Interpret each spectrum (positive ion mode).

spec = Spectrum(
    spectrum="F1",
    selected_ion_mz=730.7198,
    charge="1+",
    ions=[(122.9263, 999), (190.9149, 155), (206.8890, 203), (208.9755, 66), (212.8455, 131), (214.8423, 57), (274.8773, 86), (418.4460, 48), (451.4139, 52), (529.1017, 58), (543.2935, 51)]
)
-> Not annotated. It comes off at 0.8 min.

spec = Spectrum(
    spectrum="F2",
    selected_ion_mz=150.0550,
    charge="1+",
    ions=[(55.0176, 13), (67.0540, 35), (94.0649, 564, "C6H8N+ loss of C2O2"), (95.0489, 32), (107.0363, 10), (122.0599, 999, "C7H8NO+ loss of CO"), (150.0550, 189, "C8H8NO2+ precursor")]
)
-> Ion formula C8H8NO2+; adduct and structure open. Confidence 1.00. It comes off at 0.9 min.

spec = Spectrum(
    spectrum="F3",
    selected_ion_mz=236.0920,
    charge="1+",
    ions=[(56.9648, 11), (67.0542, 13), (84.0807, 13), (85.0647, 49, "C5H9O+"), (134.0601, 26), (135.0441, 18), (137.0597, 31), (144.0806, 22), (162.0550, 184, "C9H8NO2+ loss of C3H6O2"), (163.0625, 21), (172.0756, 27), (190.0863, 175, "C11H12NO2+ loss of CH2O2"), (218.0814, 999, "C12H12NO3+ loss of H2O"), (236.0920, 82, "C12H14NO4+ precursor")]
)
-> Ion formula C12H14NO4+; adduct and structure open. Confidence 1.00. It comes off at 1.0 min.

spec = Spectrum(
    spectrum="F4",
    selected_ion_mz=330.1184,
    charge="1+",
    ions=[(61.0282, 38), (69.0332, 85, "C4H5O+"), (73.0281, 12), (81.0332, 45, "C5H5O+"), (85.0281, 263, "C4H5O2+"), (87.0437, 13), (94.0649, 14), (97.0281, 107, "C5H5O2+"), (99.0437, 16), (109.0281, 36), (110.0598, 29), (122.0597, 234, "C7H8NO+"), (127.0387, 40), (132.0441, 14), (138.0547, 152, "C7H8NO2+"), (140.0704, 92, "C7H10NO2+"), (150.0547, 415, "C8H8NO2+"), (151.0388, 14), (168.0653, 999, "C8H10NO3+")]
)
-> Ion formula C14H20NO8+; adduct and structure open. Confidence 1.00. It comes off at 1.0 min.

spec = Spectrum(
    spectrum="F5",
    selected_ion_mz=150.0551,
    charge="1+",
    ions=[(55.0176, 15), (55.9342, 17), (67.0539, 33), (67.9346, 21), (72.9369, 25), (90.9474, 14), (94.0648, 569, "C6H8N+ loss of C2O2"), (95.0489, 24), (99.0029, 14), (107.0363, 12), (116.9660, 16), (122.0192, 14), (122.0598, 999, "C7H8NO+ loss of CO"), (150.0549, 162, "C8H8NO2+ precursor")]
)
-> Ion formula C8H8NO2+; adduct and structure open. Confidence 1.00. It comes off at 1.1 min.

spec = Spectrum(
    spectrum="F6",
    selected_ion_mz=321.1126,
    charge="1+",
    ions=[(91.0541, 29), (93.0703, 18), (103.0541, 53, "C8H7+"), (119.0494, 24), (131.0490, 372, "C9H7O+"), (135.0439, 392, "C8H7O2+"), (143.0493, 33), (149.0596, 999, "C9H9O2+"), (161.0595, 819, "C10H9O2+"), (173.0598, 244, "C11H9O2+"), (185.0594, 65, "C12H9O2+"), (199.0751, 25), (205.1004, 24), (215.2470, 19), (233.0962, 92, "C17H13O+ loss of C3H4O3"), (263.1074, 55), (291.1023, 29), (321.1096, 20, "C20H17O4+ precursor")]
)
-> Ion formula C20H17O4+; adduct and structure open. Confidence 0.99. It comes off at 0.6 min.

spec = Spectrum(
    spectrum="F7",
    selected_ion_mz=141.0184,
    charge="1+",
    ions=[(55.0542, 32), (55.9342, 35), (55.9451, 105), (56.9645, 118), (57.0333, 32), (57.9345, 157), (58.0648, 73), (58.9324, 32), (59.0727, 40), (59.9300, 46), (60.0805, 143), (64.9784, 30), (67.0177, 38), (67.0539, 36), (71.9398, 46), (75.9452, 47), (81.9446, 56), (95.0124, 999, "C5H3O2+ loss of CH2O2"), (97.0279, 52, "C5H5O2+ loss of CO2"), (98.9550, 47), (98.9611, 86), (98.9837, 155), (99.9550, 96), (100.0238, 35), (113.0233, 37), (116.9656, 69), (116.9724, 60), (117.9658, 218)]
)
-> Likely formula C6H4O4 ([M+H]+, ion C6H5O4+). Confidence 0.93. It comes off at 0.9 min.
Candidates for C6H4O4 [M+H]+, with the chance of each: 2-(furan-2-yl)-2-oxoacetic acid, O=C(O)C(=O)c1ccco1 (0.33) | 2,5-dioxohex-3-ynoic acid, CC(=O)C#CC(=O)C(=O)O (0.04) | 3-methyl-4-oxo-2-(oxomethylidene)but-3-enoic acid, CC(=C=O)C(=C=O)C(=O)O (0.04) | formyl furan-2-carboxylate, O=COC(=O)c1ccco1 (0.03) | not listed (0.56)

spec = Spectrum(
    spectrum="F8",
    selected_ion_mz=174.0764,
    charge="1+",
    ions=[(55.0176, 18), (55.0540, 816, "C4H7+"), (56.0492, 41, "C3H6N+"), (56.9645, 115), (57.0332, 17), (59.0488, 51, "C3H7O+"), (60.0441, 18), (68.0491, 25), (70.0648, 390, "C4H8N+"), (72.9368, 16), (82.0647, 999, "C5H8N+ loss of C2H4O4"), (84.0145, 18), (84.0804, 45, "C5H10N+ loss of C2H2O4"), (85.0280, 23), (86.0596, 36), (97.0043, 19), (98.0120, 75), (100.0753, 74, "C5H10NO+ loss of C2H2O3"), (106.0095, 17), (107.0173, 19), (110.0960, 251), (114.0546, 67, "C5H8NO2+ loss of C2H4O2"), (118.0648, 34), (128.0702, 532, "C6H10NO2+ loss of CH2O2"), (128.1065, 475), (132.0803, 49), (144.0803, 22), (156.1013, 26)]
)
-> Likely formula C7H11NO4 ([M+H]+, ion C7H12NO4+). Confidence 0.85. It comes off at 0.9 min.

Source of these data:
Organism or sample type: Piper nigrum
Sample metadata: method: Orbitrap ID-X, LC-MS/MS
Dataset: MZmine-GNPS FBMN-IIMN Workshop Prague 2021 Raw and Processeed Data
